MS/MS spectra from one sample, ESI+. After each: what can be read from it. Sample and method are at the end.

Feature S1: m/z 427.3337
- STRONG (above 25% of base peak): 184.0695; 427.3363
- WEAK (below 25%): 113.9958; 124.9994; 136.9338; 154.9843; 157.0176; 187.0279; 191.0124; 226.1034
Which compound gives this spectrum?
No annotation. RT = 534 s

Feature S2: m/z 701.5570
- STRONG (above 25% of base peak): 184.0721
- WEAK (below 25%): 125.0022; 143.0912; 163.1226 [C10H15N2+]; 185.0748; 265.1518; 313.2764; 335.2522; 605.5511; 659.2790
Annotation?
Level 3: SM 34:2;O2 | C39H77N2O6P | [M+H]+. RT = 604 s

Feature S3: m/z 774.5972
- STRONG (above 25% of base peak): 184.0715; 633.5798 [C41H77O4+]; 634.5818
- WEAK (below 25%): 109.1053; 163.1454; 185.0760; 310.3083 [C20H40NO+]; 339.2864 [C21H39O3+]; 631.5574; 634.6772
Best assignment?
Ion formula C43H85NO8P+; adduct and structure open. RT = 670 s

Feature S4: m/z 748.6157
- STRONG (above 25% of base peak): 184.0725; 605.5458 [C39H73O4+]
- WEAK (below 25%): 149.1330; 185.0767; 308.2928; 341.3045 [C21H41O3+]; 604.5330; 606.5524; 607.5517; 748.6224 [C42H87NO7P+ precursor]
Best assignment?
Level 3: PC O-34:0 | C42H86NO7P | [M+H]+. RT = 673 s

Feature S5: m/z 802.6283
- STRONG (above 25% of base peak): 184.0721
- WEAK (below 25%): 121.1028; 185.0721; 265.2508 [C18H33O+]; 619.5181; 619.5561; 659.5962 [C43H79O4+]; 660.6057 [C39H83NO4P+]; 661.6111 [C43H81O4+]; 663.6185
What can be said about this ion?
Ion formula C45H89NO8P+; adduct and structure open. RT = 679 s

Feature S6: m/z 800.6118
- STRONG (above 25% of base peak): 184.0717
- WEAK (below 25%): 125.0005; 185.0728; 265.2517; 339.2838; 341.2982; 659.5941 [C43H79O4+]; 660.5988; 661.6058; 662.6113
What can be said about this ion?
Ion formula C45H87NO8P+; adduct and structure open. RT = 698 s

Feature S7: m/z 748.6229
- STRONG (above 25% of base peak): 184.0736
- WEAK (below 25%): 109.1018; 125.0005; 185.0758; 265.2562; 604.5399; 605.5493 [C39H73O4+]; 606.5552; 607.5530; 748.6259 [C42H87NO7P+ precursor]
Identity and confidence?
[M+H]+ of PC O-34:0, C42H86NO7P (rule-based lipid annotation). RT = 705 s

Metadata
Organism: Homo sapiens
Instrument: maXis
Method: organic extract, maXis
Material: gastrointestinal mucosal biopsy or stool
Dataset: Human dataset
